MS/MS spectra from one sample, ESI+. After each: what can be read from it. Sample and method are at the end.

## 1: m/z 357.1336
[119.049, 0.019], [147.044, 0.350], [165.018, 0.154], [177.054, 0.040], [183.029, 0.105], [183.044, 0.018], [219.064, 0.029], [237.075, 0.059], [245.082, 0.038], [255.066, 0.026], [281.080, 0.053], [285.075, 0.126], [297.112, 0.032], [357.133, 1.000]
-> [M+H]+ of C20H20O6; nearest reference CC(C)(O)C1Oc2cc3c(cc2C1O)C(=O)CC(c1ccc(O)cc1)O3, or a close isomer. Class: Phenylpropanoids and polyketides / Flavonoids. It comes off at 2.8 min.
Annotated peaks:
  357.133: C20H21O6+ (precursor)
  297.112: C18H17O4+ (loss of C2H4O2)
  285.075: C16H13O5+ (loss of C4H8O)
  281.080: C17H13O4+ (loss of C3H8O2)
  237.075: C12H13O5+ (loss of C8H8O)
  183.029: C8H7O5+ (loss of C12H14O)
  177.054: C10H9O3+ (loss of C10H12O3)
  165.018: C8H5O4+ (loss of C12H16O2)
  147.044: C9H7O2+
  119.049: C8H7O+

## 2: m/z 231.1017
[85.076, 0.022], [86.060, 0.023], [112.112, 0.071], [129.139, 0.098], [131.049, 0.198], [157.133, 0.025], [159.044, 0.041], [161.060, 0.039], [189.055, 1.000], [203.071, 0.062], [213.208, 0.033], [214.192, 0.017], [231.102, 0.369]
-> Ion formula C14H15O3+; adduct and structure open. Likely class: Coumarins and derivatives. It comes off at 3.0 min.
Annotated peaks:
  231.102: C14H15O3+ (precursor)
  203.071: C12H11O3+ (loss of C2H4)
  189.055: C11H9O3+ (loss of C3H6)
  159.044: C10H7O2+ (loss of C4H8O)
  131.049: C9H7O+ (loss of C5H8O2)

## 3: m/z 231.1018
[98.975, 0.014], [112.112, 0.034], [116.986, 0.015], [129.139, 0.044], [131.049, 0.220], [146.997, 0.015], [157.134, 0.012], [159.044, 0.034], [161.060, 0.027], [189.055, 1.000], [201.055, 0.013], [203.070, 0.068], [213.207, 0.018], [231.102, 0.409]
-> Ion formula C14H15O3+; adduct and structure open. Likely class: Coumarins and derivatives. It comes off at 3.5 min.
Annotated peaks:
  231.102: C14H15O3+ (precursor)
  203.070: C12H11O3+ (loss of C2H4)
  189.055: C11H9O3+ (loss of C3H6)
  131.049: C9H7O+ (loss of C5H8O2)

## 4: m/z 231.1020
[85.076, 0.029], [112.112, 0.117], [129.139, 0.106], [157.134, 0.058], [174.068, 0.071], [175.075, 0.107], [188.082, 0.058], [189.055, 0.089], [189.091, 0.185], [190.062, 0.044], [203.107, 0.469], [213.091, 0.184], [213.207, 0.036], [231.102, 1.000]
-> Ion formula C14H15O3+; adduct and structure open. It comes off at 4.0 min.
Annotated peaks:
  231.102: C14H15O3+ (precursor)
  213.091: C14H13O2+ (loss of H2O)
  203.107: C13H15O2+ (loss of CO)
  189.091: C12H13O2+ (loss of C2H2O)
  189.055: C11H9O3+ (loss of C3H6)
  188.082: C12H12O2+•
  175.075: C11H11O2+ (loss of C3H4O)
  174.068: C11H10O2+•

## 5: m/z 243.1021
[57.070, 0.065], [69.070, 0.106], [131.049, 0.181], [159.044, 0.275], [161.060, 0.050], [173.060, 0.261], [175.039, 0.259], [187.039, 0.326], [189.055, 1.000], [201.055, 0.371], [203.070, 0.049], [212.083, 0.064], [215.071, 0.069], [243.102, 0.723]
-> Ion formula C15H15O3+; adduct and structure open. Likely class: Coumarins and derivatives. It comes off at 4.6 min.
Annotated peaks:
  243.102: C15H15O3+ (precursor)
  215.071: C13H11O3+ (loss of C2H4)
  203.070: C12H11O3+ (loss of C3H4)
  201.055: C12H9O3+ (loss of C3H6)
  189.055: C11H9O3+ (loss of C4H6)
  187.039: C11H7O3+ (loss of C4H8)
  175.039: C10H7O3+ (loss of C5H8)
  173.060: C11H9O2+ (loss of C4H6O)
  161.060: C10H9O2+ (loss of C5H6O)
  159.044: C10H7O2+ (loss of C5H8O)
  131.049: C9H7O+ (loss of C6H8O2)
  69.070: C5H9+ (loss of C10H6O3)
  57.070: C4H9+ (loss of C11H6O3)

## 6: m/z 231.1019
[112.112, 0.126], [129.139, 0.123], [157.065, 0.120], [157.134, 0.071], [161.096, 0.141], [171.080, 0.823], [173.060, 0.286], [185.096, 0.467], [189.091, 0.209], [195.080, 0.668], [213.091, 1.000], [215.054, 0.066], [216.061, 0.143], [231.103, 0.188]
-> Ion formula C14H15O3+; adduct and structure open. It comes off at 5.8 min.
Annotated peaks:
  231.103: C14H15O3+ (precursor)
  213.091: C14H13O2+ (loss of H2O)
  195.080: C14H11O+ (loss of 2 H2O)
  189.091: C12H13O2+ (loss of C2H2O)
  185.096: C13H13O+ (loss of CH2O2)
  173.060: C11H9O2+ (loss of C3H6O)
  171.080: C12H11O+ (loss of C2H4O2)
  161.096: C11H13O+ (loss of C3H2O2)
  157.065: C11H9O+ (loss of C3H6O2)
Ranked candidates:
  8-hydroxy-3-(4-oxopentyl)-3,4-dihydroisochromen-1-one, CC(=O)CCCC1Cc2cccc(O)c2C(=O)O1 as [M+H-H2O]+ (28%)
  5-[(4-hydroxyphenyl)methylidene]hept-3-ene-2,6-dione, CC(=O)C=CC(=Cc1ccc(O)cc1)C(C)=O as [M+H]+ (6%)
  CC(=O)C=CC=CC1OCc2c(O)cccc21 as [M+H]+ (5%)
  CC=CC=CC1Cc2cccc(O)c2C(=O)O1 as [M+H]+ (in silico) (4%)
  none of these (57%)

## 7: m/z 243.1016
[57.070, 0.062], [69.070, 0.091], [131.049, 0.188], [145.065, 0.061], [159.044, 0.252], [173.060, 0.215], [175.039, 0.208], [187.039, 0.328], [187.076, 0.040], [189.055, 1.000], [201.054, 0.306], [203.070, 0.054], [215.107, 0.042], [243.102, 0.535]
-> Ion formula C15H15O3+; adduct and structure open. Likely class: Coumarins and derivatives. It comes off at 6.0 min.
Annotated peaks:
  243.102: C15H15O3+ (precursor)
  215.107: C14H15O2+ (loss of CO)
  203.070: C12H11O3+ (loss of C3H4)
  201.054: C12H9O3+ (loss of C3H6)
  189.055: C11H9O3+ (loss of C4H6)
  187.076: C12H11O2+ (loss of C3H4O)
  187.039: C11H7O3+ (loss of C4H8)
  175.039: C10H7O3+ (loss of C5H8)
  173.060: C11H9O2+ (loss of C4H6O)
  159.044: C10H7O2+ (loss of C5H8O)
  145.065: C10H9O+ (loss of C5H6O2)
  131.049: C9H7O+ (loss of C6H8O2)
  69.070: C5H9+ (loss of C10H6O3)
  57.070: C4H9+ (loss of C11H6O3)

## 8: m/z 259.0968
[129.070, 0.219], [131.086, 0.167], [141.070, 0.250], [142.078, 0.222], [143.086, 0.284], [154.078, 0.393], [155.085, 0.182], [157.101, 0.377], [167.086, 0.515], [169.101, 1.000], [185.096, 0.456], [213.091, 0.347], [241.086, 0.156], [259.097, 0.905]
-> Ion formula C15H15O4+; adduct and structure open. It comes off at 7.3 min.
Annotated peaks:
  259.097: C15H15O4+ (precursor)
  241.086: C15H13O3+ (loss of H2O)
  213.091: C14H13O2+ (loss of CH2O2)
  185.096: C13H13O+ (loss of C2H2O3)
  169.101: C13H13+ (loss of C2H2O4)
  167.086: C13H11+ (loss of C2H4O4)
  157.101: C12H13+ (loss of C3H2O4)
  155.085: C12H11+ (loss of C3H4O4)
  154.078: C12H10+•
  143.086: C11H11+ (loss of C4H4O4)
  142.078: C11H10+•
  141.070: C11H9+ (loss of C4H6O4)
  131.086: C10H11+ (loss of C5H4O4)
  129.070: C10H9+ (loss of C5H6O4)

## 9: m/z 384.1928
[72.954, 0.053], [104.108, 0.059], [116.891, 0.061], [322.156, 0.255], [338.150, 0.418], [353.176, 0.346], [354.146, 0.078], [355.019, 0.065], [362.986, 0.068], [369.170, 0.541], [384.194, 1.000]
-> Unknown. It comes off at 7.8 min.

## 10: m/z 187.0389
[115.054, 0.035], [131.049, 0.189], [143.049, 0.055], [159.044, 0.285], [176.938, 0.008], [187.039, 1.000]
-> Ion formula C11H7O3+; adduct and structure open. Likely class: Coumarins and derivatives. It comes off at 8.3 min.
Annotated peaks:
  187.039: C11H7O3+ (precursor)
  159.044: C10H7O2+ (loss of CO)
  143.049: C10H7O+ (loss of CO2)
  131.049: C9H7O+ (loss of C2O2)
  115.054: C9H7+ (loss of C2O3)

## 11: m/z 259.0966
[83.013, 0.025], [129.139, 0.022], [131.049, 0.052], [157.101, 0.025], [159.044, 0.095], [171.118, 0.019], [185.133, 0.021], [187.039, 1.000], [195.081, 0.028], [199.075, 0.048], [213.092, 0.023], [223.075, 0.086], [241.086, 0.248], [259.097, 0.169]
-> Ion formula C15H15O4+; adduct and structure open. It comes off at 8.4 min.
Annotated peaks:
  259.097: C15H15O4+ (precursor)
  241.086: C15H13O3+ (loss of H2O)
  223.075: C15H11O2+ (loss of 2 H2O)
  199.075: C13H11O2+ (loss of C2H4O2)
  187.039: C11H7O3+ (loss of C4H8O)
  159.044: C10H7O2+ (loss of C5H8O2)
  131.049: C9H7O+ (loss of C6H8O3)

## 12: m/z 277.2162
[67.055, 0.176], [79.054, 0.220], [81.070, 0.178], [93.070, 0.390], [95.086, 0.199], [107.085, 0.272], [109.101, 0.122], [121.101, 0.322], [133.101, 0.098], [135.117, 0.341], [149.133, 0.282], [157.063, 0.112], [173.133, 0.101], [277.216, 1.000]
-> Ion formula C18H29O2+; adduct and structure open. Likely class: Fatty Acyls. It comes off at 8.5 min.
Annotated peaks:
  277.216: C18H29O2+ (precursor)
  173.133: C13H17+ (loss of C5H12O2)
  149.133: C11H17+ (loss of C7H12O2)
  135.117: C10H15+ (loss of C8H14O2)
  133.101: C10H13+ (loss of C8H16O2)
  121.101: C9H13+ (loss of C9H16O2)
  109.101: C8H13+ (loss of C10H16O2)
  107.085: C8H11+ (loss of C10H18O2)
  95.086: C7H11+ (loss of C11H18O2)
  93.070: C7H9+ (loss of C11H20O2)
  81.070: C6H9+ (loss of C12H20O2)
  79.054: C6H7+ (loss of C12H22O2)
  67.055: C5H7+

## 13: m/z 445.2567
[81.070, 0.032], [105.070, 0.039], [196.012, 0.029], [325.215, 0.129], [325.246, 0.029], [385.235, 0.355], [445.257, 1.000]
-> Likely formula C24H38O6 ([M+Na]+, ion C24H38NaO6+). Likely class: Prenol lipids. It comes off at 8.8 min.
Annotated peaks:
  445.257: C24H38NaO6+ (precursor)
  385.235: C22H34NaO4+ (loss of C2H4O2)
  325.215: C22H29O2+ (loss of C2H9NaO4)
  105.070: C8H9+
  81.070: C6H9+

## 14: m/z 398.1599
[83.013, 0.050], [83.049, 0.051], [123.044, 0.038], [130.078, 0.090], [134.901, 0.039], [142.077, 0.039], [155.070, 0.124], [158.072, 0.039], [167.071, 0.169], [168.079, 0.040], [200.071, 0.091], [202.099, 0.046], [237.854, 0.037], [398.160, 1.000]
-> Formula only (level 4): C22H23NO6, [M+H]+. It comes off at 10.4 min.
Annotated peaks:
  398.160: C22H24NO6+ (precursor)
  202.099: C13H14O2+•
  200.071: C12H10NO2+ (loss of C10H14O4)
  167.071: C9H11O3+
  158.072: C11H10O+•
  155.070: C8H11O3+
  142.077: C11H10+•
  130.078: C10H10+•
  123.044: C7H7O2+
  83.049: C5H7O+
  83.013: C4H3O2+

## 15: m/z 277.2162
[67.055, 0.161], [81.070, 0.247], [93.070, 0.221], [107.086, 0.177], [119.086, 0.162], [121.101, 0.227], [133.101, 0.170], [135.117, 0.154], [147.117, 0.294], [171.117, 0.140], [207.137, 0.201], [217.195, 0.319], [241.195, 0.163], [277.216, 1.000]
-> Ion formula C18H29O2+; adduct and structure open. Likely class: Fatty Acyls. It comes off at 10.5 min.
Annotated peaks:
  277.216: C18H29O2+ (precursor)
  241.195: C18H25+ (loss of 2 H2O)
  217.195: C16H25+ (loss of C2H4O2)
  207.137: C13H19O2+ (loss of C5H10)
  147.117: C11H15+ (loss of C7H14O2)
  135.117: C10H15+ (loss of C8H14O2)
  133.101: C10H13+ (loss of C8H16O2)
  121.101: C9H13+ (loss of C9H16O2)
  119.086: C9H11+ (loss of C9H18O2)
  107.086: C8H11+ (loss of C10H18O2)
  93.070: C7H9+ (loss of C11H20O2)
  81.070: C6H9+ (loss of C12H20O2)
  67.055: C5H7+

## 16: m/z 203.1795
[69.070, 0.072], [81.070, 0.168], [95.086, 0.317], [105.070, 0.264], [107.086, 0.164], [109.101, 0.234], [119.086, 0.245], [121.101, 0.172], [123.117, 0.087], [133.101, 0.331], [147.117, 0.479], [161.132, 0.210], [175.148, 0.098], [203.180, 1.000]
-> Ion formula C15H23+; adduct and structure open. It comes off at 11.7 min.
Annotated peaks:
  203.180: C15H23+ (precursor)
  175.148: C13H19+ (loss of C2H4)
  161.132: C12H17+ (loss of C3H6)
  147.117: C11H15+ (loss of C4H8)
  133.101: C10H13+ (loss of C5H10)
  123.117: C9H15+ (loss of C6H8)
  121.101: C9H13+ (loss of C6H10)
  119.086: C9H11+ (loss of C6H12)
  109.101: C8H13+ (loss of C7H10)
  107.086: C8H11+ (loss of C7H12)
  105.070: C8H9+ (loss of C7H14)
  95.086: C7H11+ (loss of C8H12)
  81.070: C6H9+ (loss of C9H14)
  69.070: C5H9+ (loss of C10H14)

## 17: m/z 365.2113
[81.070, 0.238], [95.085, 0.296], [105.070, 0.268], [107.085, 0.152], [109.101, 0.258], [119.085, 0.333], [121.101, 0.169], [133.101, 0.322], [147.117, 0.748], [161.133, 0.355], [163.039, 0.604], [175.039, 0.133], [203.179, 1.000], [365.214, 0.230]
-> Ion formula C24H29O3+; adduct and structure open. Likely class: Coumarins and derivatives. It comes off at 11.8 min.
Annotated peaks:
  365.214: C24H29O3+ (precursor)
  203.179: C15H23+ (loss of C9H6O3)
  175.039: C10H7O3+ (loss of C14H22)
  163.039: C9H7O3+
  161.133: C12H17+
  147.117: C11H15+
  133.101: C10H13+
  121.101: C9H13+
  119.085: C9H11+
  109.101: C8H13+
  107.085: C8H11+
  105.070: C8H9+
  95.085: C7H11+
  81.070: C6H9+

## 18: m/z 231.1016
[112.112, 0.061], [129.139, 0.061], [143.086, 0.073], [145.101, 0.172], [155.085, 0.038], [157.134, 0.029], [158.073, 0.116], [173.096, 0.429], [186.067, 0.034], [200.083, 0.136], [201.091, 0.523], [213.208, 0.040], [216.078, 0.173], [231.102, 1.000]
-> Ion formula C14H15O3+; adduct and structure open. It comes off at 11.9 min.
Annotated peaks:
  231.102: C14H15O3+ (precursor)
  216.078: C13H12O3+•
  201.091: C13H13O2+ (loss of CH2O)
  200.083: C13H12O2+•
  173.096: C12H13O+ (loss of C2H2O2)
  158.073: C11H10O+•
  155.085: C12H11+ (loss of C2H4O3)
  145.101: C11H13+ (loss of C3H2O3)
  143.086: C11H11+ (loss of C3H4O3)

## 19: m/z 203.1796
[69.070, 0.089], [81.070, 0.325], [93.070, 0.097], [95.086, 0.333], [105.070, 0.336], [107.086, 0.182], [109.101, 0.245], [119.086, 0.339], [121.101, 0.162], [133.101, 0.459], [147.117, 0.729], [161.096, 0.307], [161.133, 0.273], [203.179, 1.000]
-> Ion formula C15H23+; adduct and structure open. It comes off at 12.0 min.
Annotated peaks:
  203.179: C15H23+ (precursor)
  161.133: C12H17+ (loss of C3H6)
  147.117: C11H15+ (loss of C4H8)
  133.101: C10H13+ (loss of C5H10)
  121.101: C9H13+ (loss of C6H10)
  119.086: C9H11+ (loss of C6H12)
  109.101: C8H13+ (loss of C7H10)
  107.086: C8H11+ (loss of C7H12)
  105.070: C8H9+ (loss of C7H14)
  95.086: C7H11+ (loss of C8H12)
  93.070: C7H9+ (loss of C8H14)
  81.070: C6H9+ (loss of C9H14)
  69.070: C5H9+ (loss of C10H14)

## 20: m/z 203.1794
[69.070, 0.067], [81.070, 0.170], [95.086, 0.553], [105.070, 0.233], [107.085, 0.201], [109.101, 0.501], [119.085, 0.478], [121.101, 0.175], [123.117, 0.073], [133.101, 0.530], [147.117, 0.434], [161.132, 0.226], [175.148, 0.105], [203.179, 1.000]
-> Ion formula C15H23+; adduct and structure open. It comes off at 12.6 min.
Annotated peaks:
  203.179: C15H23+ (precursor)
  175.148: C13H19+ (loss of C2H4)
  161.132: C12H17+ (loss of C3H6)
  147.117: C11H15+ (loss of C4H8)
  133.101: C10H13+ (loss of C5H10)
  123.117: C9H15+ (loss of C6H8)
  121.101: C9H13+ (loss of C6H10)
  119.085: C9H11+ (loss of C6H12)
  109.101: C8H13+ (loss of C7H10)
  107.085: C8H11+ (loss of C7H12)
  105.070: C8H9+ (loss of C7H14)
  95.086: C7H11+ (loss of C8H12)
  81.070: C6H9+ (loss of C9H14)
  69.070: C5H9+ (loss of C10H14)

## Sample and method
Instrument: Q Exactive
Study design: Benchmarking dataset of NIH natural product library plates pooled and run on a Q Exactive. Runs vary in in-source fragmentation energy and MS2 collision energy. No biological groups are compared.
Material: NIH natural products library pooled plates 8, 10, 18, 20, 28
Method: ddMS2 collision energy 10 eV with in-source fragmentation
Run type: standard
Study: IIN - Benchmarking dataset - NIH Natural Products - Dilutions and in-source fragmentation experiments
MassIVE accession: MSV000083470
